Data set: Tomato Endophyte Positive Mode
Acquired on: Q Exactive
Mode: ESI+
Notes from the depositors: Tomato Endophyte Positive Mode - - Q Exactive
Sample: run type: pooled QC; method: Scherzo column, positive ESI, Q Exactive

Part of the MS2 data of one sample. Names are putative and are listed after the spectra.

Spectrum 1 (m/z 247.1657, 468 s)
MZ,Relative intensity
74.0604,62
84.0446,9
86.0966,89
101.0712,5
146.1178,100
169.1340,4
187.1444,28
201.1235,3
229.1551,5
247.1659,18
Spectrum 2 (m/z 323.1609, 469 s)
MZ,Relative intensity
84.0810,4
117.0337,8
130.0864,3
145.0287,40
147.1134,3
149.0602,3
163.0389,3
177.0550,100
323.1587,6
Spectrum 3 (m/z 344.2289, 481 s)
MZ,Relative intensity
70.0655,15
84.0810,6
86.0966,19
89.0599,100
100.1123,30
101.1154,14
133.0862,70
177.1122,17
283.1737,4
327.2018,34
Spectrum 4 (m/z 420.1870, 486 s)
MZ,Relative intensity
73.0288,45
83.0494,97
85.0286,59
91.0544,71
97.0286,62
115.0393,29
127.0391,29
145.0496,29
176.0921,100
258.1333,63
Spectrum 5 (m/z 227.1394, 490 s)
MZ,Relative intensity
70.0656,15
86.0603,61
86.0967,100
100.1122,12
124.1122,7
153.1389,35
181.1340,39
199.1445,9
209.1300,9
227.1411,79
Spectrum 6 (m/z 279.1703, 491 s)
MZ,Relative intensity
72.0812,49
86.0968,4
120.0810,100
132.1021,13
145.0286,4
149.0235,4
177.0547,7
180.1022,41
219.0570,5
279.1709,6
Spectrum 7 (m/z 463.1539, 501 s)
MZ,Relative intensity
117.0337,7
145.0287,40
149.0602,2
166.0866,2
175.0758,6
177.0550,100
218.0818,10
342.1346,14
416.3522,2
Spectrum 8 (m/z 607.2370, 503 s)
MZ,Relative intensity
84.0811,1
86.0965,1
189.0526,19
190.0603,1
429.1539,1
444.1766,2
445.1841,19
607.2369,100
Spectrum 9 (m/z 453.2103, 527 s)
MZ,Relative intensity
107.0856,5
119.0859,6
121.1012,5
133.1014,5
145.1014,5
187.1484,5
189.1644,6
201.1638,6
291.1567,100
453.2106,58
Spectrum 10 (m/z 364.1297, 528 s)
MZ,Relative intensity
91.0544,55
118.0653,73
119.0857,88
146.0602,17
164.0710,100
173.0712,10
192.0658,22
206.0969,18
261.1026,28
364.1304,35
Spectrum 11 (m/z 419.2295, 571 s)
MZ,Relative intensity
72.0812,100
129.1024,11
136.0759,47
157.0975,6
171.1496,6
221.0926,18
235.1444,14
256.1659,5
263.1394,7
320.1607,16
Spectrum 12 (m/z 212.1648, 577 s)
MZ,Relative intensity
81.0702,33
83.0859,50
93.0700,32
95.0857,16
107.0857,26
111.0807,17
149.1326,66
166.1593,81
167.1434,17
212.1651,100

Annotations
1 (247.1657): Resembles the [M+H]+ spectrum of Thr-Ile (CCC(C)C(NC(=O)C(N)C(C)O)C(=O)O, m/z 233.1496); the precursor differs by +CH2. That gives C11H22N2O4 ([M+H]+). Probably one more CH2 (methylated form or homolog); the site is not known. The link is tentative.
Assigned peaks: 74.0604 = C3H8NO+ | 84.0446 = C4H6NO+ | 86.0966 = C5H12N+ | 101.0712 = C4H9N2O+ | 146.1178 = C7H16NO2+ | 169.1340 = C9H17N2O+ | 187.1444 = C9H19N2O2+ | 229.1551 = C11H21N2O3+ | 247.1659 = C11H23N2O4+ precursor
2 (323.1609): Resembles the [M+H]+ spectrum of Feruloylputrescine (COc1cc(C=CC(=O)NCCCCN)ccc1O, m/z 265.1547); the precursor differs by +C2H2O2. That gives C16H22N2O5 ([M+H]+). Treat the relationship as a lead only.
Assigned peaks: 117.0337 = C8H5O+ | 130.0864 = C6H12NO2+ | 145.0287 = C9H5O2+ | 147.1134 = C6H15N2O2+ | 149.0602 = C9H9O2+ | 163.0389 = C9H7O3+ | 177.0550 = C10H9O3+ | 323.1587 = C16H23N2O5+ precursor
3 (344.2289): The ion is C14H34NO8+. Likely class: Organooxygen compounds.
Assigned peaks: 89.0599 = C4H9O2+ | 133.0862 = C6H13O3+ | 177.1122 = C8H17O4+ | 327.2018 = C14H31O8+
4 (420.1870): The ion is C18H30NO10+.
Assigned peaks: 73.0288 = C3H5O2+ | 83.0494 = C5H7O+ | 85.0286 = C4H5O2+ | 91.0544 = C7H7+ | 97.0286 = C5H5O2+ | 115.0393 = C5H7O3+ | 127.0391 = C6H7O3+ | 145.0496 = C6H9O4+ | 176.0921 = C7H14NO4+ | 258.1333 = C12H20NO5+
5 (227.1394): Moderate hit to cyclo(L-Leu-L-4-Hyp), CC(C)CC1NC(=O)C2CC(O)CN2C1=O; C11H18N2O3 as [M+H]+. The formula is firmer than the structure. Belongs to Organic acids and derivatives / Carboxylic acids and derivatives.
Assigned peaks: 86.0603 = C4H8NO+ | 86.0967 = C5H12N+ | 153.1389 = C9H17N2+ | 181.1340 = C10H17N2O+ | 199.1445 = C10H19N2O2+ | 227.1411 = C11H19N2O3+ precursor
6 (279.1703): C15H23N2O3+; most likely C15H22N2O3 as [M+H]+. No structure assigned. Likely class: Carboxylic acids and derivatives.
Assigned peaks: 72.0812 = C4H10N+ | 120.0810 = C8H10N+ | 132.1021 = C6H14NO2+ | 145.0286 = C9H5O2+ | 149.0235 = C8H5O3+ | 177.0547 = C10H9O3+ | 180.1022 = C10H14NO2+ | 279.1709 = C15H23N2O3+ precursor
7 (463.1539): C22H27N2O7S+; most likely C22H26N2O7S as [M+H]+. No structure assigned. Likely class: Carboxylic acids and derivatives.
Assigned peaks: 117.0337 = C8H5O+ | 145.0287 = C9H5O2+ | 175.0758 = C11H11O2+ | 177.0550 = C10H9O3+ | 218.0818 = C12H12NO3+ | 342.1346 = C19H20NO5+
Ranked candidates for C22H26N2O7S [M+H]+: COc1cc(C=CC(=O)NCC(SCC(N)C(=O)O)c2ccc(O)c(OC)c2)ccc1O (in silico) (0.14) | other (0.86)
8 (607.2370): C28H40NaO13+; most likely C28H40O13 as [M+Na]+. No structure assigned. Likely class: Lignan glycosides.
Assigned peaks: 189.0526 = C9H10NaO3+ | 429.1539 = C21H26NaO8+ | 444.1766 = C22H29NaO8+• | 445.1841 = C22H30NaO8+ | 607.2369 = C28H40NaO13+ precursor
Ranked candidates for C28H40O13 [M+Na]+: COc1cc(CC(CO)C(CO)Cc2cc(OC)c(OC3OC(CO)C(O)C(O)C3O)c(OC)c2)cc(OC)c1O (0.45) | COCC(Cc1cc(OC)c(O)c(OC)c1)C(COC1OC(CO)C(O)C(O)C1O)Cc1cc(O)c(O)c(OC)c1 (0.04) | COc1cc(CC(CO)C(COC2OC(CO)C(O)C(O)C2O)Cc2cc(OC)c(O)c(OC)c2)cc(OC)c1O (0.03) | other (0.48)
9 (453.2103): C21H34NaO9+; most likely C21H34O9 as [M+Na]+. No structure assigned.
Assigned peaks: 107.0856 = C8H11+ | 119.0859 = C9H11+ | 121.1012 = C9H13+ | 133.1014 = C10H13+ | 145.1014 = C11H13+ | 187.1484 = C14H19+ | 189.1644 = C14H21+ | 201.1638 = C15H21+ | 291.1567 = C15H24NaO4+ | 453.2106 = C21H34NaO9+ precursor
10 (364.1297): The ion is C20H18N3O4+.
Assigned peaks: 91.0544 = C7H7+ | 118.0653 = C8H8N+ | 119.0857 = C9H11+ | 146.0602 = C9H8NO+ | 164.0710 = C9H10NO2+ | 173.0712 = C10H9N2O+ | 192.0658 = C10H10NO3+ | 206.0969 = C15H12N+ | 261.1026 = C17H13N2O+ | 364.1304 = C20H18N3O4+ precursor
11 (419.2295): C21H31N4O5+; most likely C21H30N4O5 as [M+H]+. No structure assigned. Likely class: Carboxylic acids and derivatives.
Assigned peaks: 72.0812 = C4H10N+ | 129.1024 = C6H13N2O+ | 136.0759 = C8H10NO+ | 157.0975 = C7H13N2O2+ | 171.1496 = C9H19N2O+ | 221.0926 = C11H13N2O3+ | 235.1444 = C13H19N2O2+ | 256.1659 = C12H22N3O3+ | 263.1394 = C14H19N2O3+ | 320.1607 = C16H22N3O4+
Ranked candidates for C21H30N4O5 [M+H]+: CC(C)C1NC(=O)CNC(=O)C(Cc2ccc(O)cc2)NC(=O)C(C(C)C)NC1=O (in silico) (0.17) | CC(C)C1NC(=O)C(Cc2ccc(O)cc2)NC(=O)CNC(=O)C(C(C)C)NC1=O (in silico) (0.07) | other (0.76)
12 (212.1648): The ion is C12H22NO2+.
Assigned peaks: 81.0702 = C6H9+ | 83.0859 = C6H11+ | 93.0700 = C7H9+ | 95.0857 = C7H11+ | 107.0857 = C8H11+ | 111.0807 = C7H11O+ | 149.1326 = C11H17+ | 166.1593 = C11H20N+ | 167.1434 = C11H19O+ | 212.1651 = C12H22NO2+ precursor
